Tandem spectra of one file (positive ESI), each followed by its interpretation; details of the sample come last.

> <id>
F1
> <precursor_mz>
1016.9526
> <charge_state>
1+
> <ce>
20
339.2869: 16% <C21H39O3+>
603.4921: 12%
603.5321: 78% <C39H71O4+>
603.5669: 8% <C40H75O3+>
604.5361: 50%
631.5790: 9%
687.6376: 12%
688.6317: 12% <C45H84O4+•>
704.1823: 10%
715.6654: 15% <C47H87O4+>
716.6577: 13% <C46H86NO4+>
717.6797: 100% <C47H89O4+>
718.6832: 57%
719.6915: 28% <C47H91O4+>
719.7329: 8% <C48H95O3+>
720.6681: 10%
720.6996: 11%
1016.9664: 63% <C65H126NO6+ (precursor)>
ID: triacylglycerol; TG 62:2; C65H122O6; [M+NH4]+. Observed at 11.9 min.

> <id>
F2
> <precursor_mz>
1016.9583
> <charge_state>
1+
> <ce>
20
189.1611: 9%
603.5307: 98% <C39H71O4+>
603.6294: 7%
604.5335: 41%
605.5293: 10%
631.5598: 21%
687.6323: 6% <C45H83O4+>
687.6573: 7%
688.6155: 7%
688.6543: 7%
715.6751: 16%
716.6332: 11% <C46H84O5+•>
716.6655: 7%
717.6747: 100% <C47H89O4+>
718.6769: 61%
719.6865: 40% <C47H91O4+>
720.6926: 13%
1016.9691: 33% <C65H126NO6+ (precursor)>
ID: The ion is C65H126NO6+. Likely class: Glycerolipids. (p = 0.99). Observed at 11.9 min.

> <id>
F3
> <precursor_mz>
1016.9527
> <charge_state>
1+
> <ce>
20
263.2258: 14% <C17H29NO+•>
603.5385: 100% <C39H71O4+>
604.5374: 41%
605.5519: 13% <C39H73O4+>
631.5604: 25%
659.5894: 13% <C42H77NO4+•>
687.6219: 32%
688.6350: 12% <C45H84O4+•>
715.6599: 39% <C47H87O4+>
716.6675: 23% <C47H88O4+•>
717.6602: 49% <C46H87NO4+•>
717.6910: 56%
718.6838: 38%
719.6611: 22%
719.6873: 61% <C47H91O4+>
719.9837: 28%
720.6972: 24%
1016.9631: 53% <C65H126NO6+ (precursor)>
ID: The ion is C65H126NO6+. Likely class: Glycerolipids. (p = 0.94). Observed at 11.9 min.

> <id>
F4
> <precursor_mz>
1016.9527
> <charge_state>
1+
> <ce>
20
603.5406: 100%
604.5463: 76% <C39H72O4+•>
631.5384: 9%
631.5674: 17% <C41H75O4+>
659.5884: 13% <C42H77NO4+•>
659.6417: 11%
687.6208: 11% <C44H81NO4+•>
715.6180: 14%
715.6490: 22% <C46H85NO4+•>
715.6780: 20% <C44H91O6+>
716.6680: 15% <C47H88O4+•>
717.6710: 96% <C47H89O4+>
718.6705: 33% <C46H88NO4+>
718.6973: 13%
719.6871: 61% <C47H91O4+>
719.7273: 16% <C48H95O3+>
720.6963: 24%
1016.9633: 45% <C65H126NO6+ (precursor)>
ID: The ion is C65H126NO6+. Likely class: Glycerolipids. (p = 0.94). Observed at 11.9 min.

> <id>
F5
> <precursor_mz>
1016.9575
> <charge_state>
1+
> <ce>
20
245.2188: 9%
603.5310: 100% <C39H71O4+>
604.5045: 12% <C38H68O5+•>
604.5359: 35%
631.5654: 24% <C41H75O4+>
632.5665: 8%
659.5919: 13%
660.5683: 8%
687.6387: 13%
688.6255: 13% <C44H82NO4+>
715.6564: 35% <C47H87O4+>
716.6704: 17% <C47H88O4+•>
717.6735: 53% <C47H89O4+>
718.6769: 30%
719.6703: 19%
719.6974: 33%
720.6931: 27%
1016.9627: 53% <C65H126NO6+ (precursor)>
ID: Level 3: TG 62:2 | C65H122O6 | [M+NH4]+. Sum composition; the individual chains are not resolved. Observed at 11.9 min.

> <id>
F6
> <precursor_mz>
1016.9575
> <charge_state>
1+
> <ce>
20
603.5331: 100% <C39H71O4+>
603.5936: 10%
604.5388: 51% <C39H72O4+•>
631.5651: 16% <C41H75O4+>
632.5554: 21%
687.6284: 29% <C45H83O4+>
688.6115: 18%
715.6439: 30% <C46H85NO4+•>
715.6757: 30% <C44H91O6+>
715.7270: 10%
716.6586: 26% <C46H86NO4+>
717.6738: 82% <C47H89O4+>
718.6829: 22%
719.6426: 13% <C45H85NO5+•>
719.6765: 31%
719.7056: 40%
720.6956: 31%
721.6803: 9%
ID: The ion is C65H126NO6+. Likely class: Glycerolipids. (p = 0.95). Observed at 11.9 min.

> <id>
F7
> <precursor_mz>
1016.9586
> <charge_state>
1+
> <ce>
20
603.5344: 100% <C39H71O4+>
604.5374: 25%
605.5418: 7%
631.5473: 12%
631.5762: 12%
659.5811: 11% <C42H77NO4+•>
687.6301: 30% <C45H83O4+>
715.6593: 50% <C47H87O4+>
716.6332: 24% <C46H84O5+•>
716.6692: 13% <C47H88O4+•>
717.6765: 61% <C47H89O4+>
718.6644: 14%
718.6912: 15%
719.1409: 11%
719.6722: 34%
719.6969: 36%
720.6922: 34%
1016.9601: 60% <C65H126NO6+ (precursor)>
ID: Lipid: TG 62:2 (C65H122O6, [M+NH4]+). Observed at 11.9 min.

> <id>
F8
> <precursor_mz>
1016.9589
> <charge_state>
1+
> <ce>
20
263.2385: 9% <C18H31O+>
603.5336: 100% <C39H71O4+>
604.5365: 42%
631.5621: 17% <C41H75O4+>
631.5991: 16% <C42H79O3+>
659.5819: 8%
659.6131: 9%
687.6352: 31%
715.6595: 45% <C47H87O4+>
715.6902: 11%
716.6556: 25% <C46H86NO4+>
716.6777: 9% <C43H90NO6+>
717.6773: 57% <C47H89O4+>
718.6777: 23%
719.6978: 78%
720.6964: 42%
721.6813: 13%
1016.9579: 49% <C65H126NO6+ (precursor)>
ID: The ion is C65H126NO6+. Likely class: Glycerolipids. (p = 0.98). Observed at 11.9 min.

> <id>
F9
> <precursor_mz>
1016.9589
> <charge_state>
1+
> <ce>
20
575.4969: 13%
603.5370: 100% <C39H71O4+>
604.5163: 12%
604.5466: 46% <C35H74NO6+>
605.5386: 13%
631.5660: 28% <C41H75O4+>
631.5955: 11%
687.6194: 20% <C44H81NO4+•>
688.6276: 22% <C44H82NO4+>
715.6613: 76% <C47H87O4+>
716.6535: 21% <C46H86NO4+>
716.6854: 19%
717.6514: 22%
717.6793: 71% <C47H89O4+>
718.6757: 21% <C46H88NO4+>
719.6897: 89% <C47H91O4+>
720.6992: 53%
1016.9568: 98% <C65H126NO6+ (precursor)>
ID: The ion is C65H126NO6+. Likely class: Glycerolipids. (p = 0.94). Observed at 11.9 min.

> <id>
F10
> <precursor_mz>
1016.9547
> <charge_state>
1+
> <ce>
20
263.2435: 9%
603.5323: 100% <C39H71O4+>
604.5300: 34% <C38H70NO4+>
631.5406: 13%
632.5505: 11%
659.5737: 9%
687.6364: 18%
688.6320: 11% <C45H84O4+•>
689.6270: 21% <C44H83NO4+•>
715.6494: 42% <C46H85NO4+•>
715.6774: 38% <C44H91O6+>
716.6661: 48% <C47H88O4+•>
717.6766: 51% <C47H89O4+>
718.6802: 24%
719.6876: 73% <C47H91O4+>
720.6915: 41% <C46H90NO4+>
743.6906: 10% <C49H91O4+>
1016.9608: 61% <C65H126NO6+ (precursor)>
ID: The ion is C65H126NO6+. Likely class: Glycerolipids. (p = 0.98). Observed at 11.9 min.

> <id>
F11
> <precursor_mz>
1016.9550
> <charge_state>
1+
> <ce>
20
575.5059: 13% <C37H67O4+>
576.5327: 7% <C37H70NO3+>
603.5319: 100% <C39H71O4+>
604.5400: 27% <C39H72O4+•>
605.5319: 9%
631.5665: 31% <C41H75O4+>
687.6199: 18% <C44H81NO4+•>
688.6268: 10% <C44H82NO4+>
715.6598: 69% <C47H87O4+>
716.5651: 8%
716.6625: 21%
717.6535: 11%
717.6893: 14%
718.6911: 13%
719.6937: 85% <C47H91O4+>
720.6782: 32%
721.6973: 9%
1016.9619: 48% <C65H126NO6+ (precursor)>
ID: Lipid: TG 62:2 (C65H122O6, [M+NH4]+). Observed at 12.0 min.

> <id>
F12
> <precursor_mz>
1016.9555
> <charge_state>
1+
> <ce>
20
575.4841: 7%
575.5244: 17% <C34H71O6+>
576.4903: 9%
603.5309: 76% <C39H71O4+>
604.5211: 14%
631.5759: 11%
632.5743: 9%
687.6196: 11% <C44H81NO4+•>
715.6147: 8%
715.6434: 21% <C46H85NO4+•>
715.6740: 33%
716.6744: 33% <C43H90NO6+>
717.6761: 8%
719.6882: 100% <C47H91O4+>
720.6947: 21%
743.6888: 11% <C49H91O4+>
744.6903: 7% <C48H90NO4+>
1016.9636: 50% <C65H126NO6+ (precursor)>
ID: The ion is C65H126NO6+. Likely class: Glycerolipids. (p = 0.98). Observed at 12.0 min.

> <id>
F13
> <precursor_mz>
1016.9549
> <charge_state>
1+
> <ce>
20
575.5123: 36%
603.5338: 72% <C39H71O4+>
604.5174: 13%
604.5457: 19% <C39H72O4+•>
631.5851: 11% <C38H79O6+>
715.6209: 12%
715.6631: 69% <C47H87O4+>
716.6640: 22%
717.6546: 11%
717.6932: 8%
719.6865: 100% <C47H91O4+>
720.6783: 26%
720.7040: 25%
721.6744: 9% <C46H89O5+>
721.7045: 21% <C47H93O4+>
743.6771: 13% <C48H89NO4+•>
744.7126: 11% <C45H94NO6+>
1016.9623: 68% <C65H126NO6+ (precursor)>
ID: The ion is C65H126NO6+. Likely class: Glycerolipids. (p = 0.96). Observed at 12.0 min.

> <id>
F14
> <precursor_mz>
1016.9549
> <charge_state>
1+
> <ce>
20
263.2343: 15%
575.5076: 40% <C37H67O4+>
576.4963: 27% <C36H66NO4+>
603.5123: 41%
603.5454: 51%
604.5387: 57% <C39H72O4+•>
631.5669: 16% <C41H75O4+>
632.5405: 19% <C40H72O5+•>
687.6181: 12% <C44H81NO4+•>
715.6635: 100% <C47H87O4+>
716.6676: 35%
717.6682: 17%
719.6864: 92% <C47H91O4+>
720.6884: 81% <C46H90NO4+>
721.6842: 31%
743.6901: 18% <C49H91O4+>
744.7032: 19% <C45H94NO6+>
1016.9467: 76% <C65H126NO6+ (precursor)>
ID: Level 4: C65H126NO6+. Observed at 12.0 min.

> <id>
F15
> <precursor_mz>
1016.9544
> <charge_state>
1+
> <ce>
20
245.2298: 15%
263.2448: 14%
575.5072: 74% <C37H67O4+>
576.5064: 18%
603.5190: 63% <C38H69NO4+•>
603.5482: 50%
604.5300: 25% <C38H70NO4+>
604.5579: 31%
631.5507: 35% <C40H73NO4+•>
715.6561: 100% <C47H87O4+>
716.6345: 75% <C46H84O5+•>
719.6871: 70% <C47H91O4+>
719.7270: 35% <C48H95O3+>
720.6813: 41% <C46H90NO4+>
743.6831: 27% <C48H89NO4+•>
744.6912: 31% <C48H90NO4+>
978.8921: 17%
1016.9581: 87% <C65H126NO6+ (precursor)>
ID: The ion is C65H126NO6+. Likely class: Glycerolipids. (p = 0.92). Observed at 12.0 min.

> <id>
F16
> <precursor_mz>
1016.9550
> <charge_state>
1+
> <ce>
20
263.2557: 11%
575.4980: 41%
603.5276: 92%
604.5201: 10%
604.5411: 26% <C39H72O4+•>
715.6568: 70% <C47H87O4+>
715.6941: 16% <C48H91O3+>
716.6663: 23% <C47H88O4+•>
717.6669: 16% <C46H87NO4+•>
719.6940: 100% <C47H91O4+>
720.6890: 38% <C46H90NO4+>
720.7159: 12%
721.6750: 9% <C46H89O5+>
721.7129: 8%
743.6927: 29% <C49H91O4+>
744.6864: 24% <C48H90NO4+>
744.7210: 12% <C49H94NO3+>
1016.9687: 39% <C65H126NO6+ (precursor)>
ID: The ion is C65H126NO6+. Likely class: Glycerolipids. (p = 0.96). Observed at 12.0 min.

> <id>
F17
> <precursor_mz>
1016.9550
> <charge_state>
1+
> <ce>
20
263.2418: 9%
429.6818: 8%
575.4710: 29%
575.5049: 27% <C37H67O4+>
576.4979: 14% <C36H66NO4+>
603.5140: 51%
603.5373: 82% <C39H71O4+>
604.5338: 34% <C38H70NO4+>
631.5676: 17% <C41H75O4+>
715.6378: 22%
716.6498: 31% <C46H86NO4+>
719.6840: 88%
719.7287: 12% <C48H95O3+>
720.6843: 41% <C46H90NO4+>
743.6843: 31% <C48H89NO4+•>
744.6932: 22%
920.1689: 8%
1016.9633: 100% <C65H126NO6+ (precursor)>
ID: The ion is C65H126NO6+. Likely class: Glycerolipids. (p = 0.91). Observed at 12.0 min.

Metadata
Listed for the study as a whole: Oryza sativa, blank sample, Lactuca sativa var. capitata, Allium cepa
MS platform: Waters Xevo G2 Q-Tof
Run details: organism: Cucurbita maxima; tissue: seed
Study: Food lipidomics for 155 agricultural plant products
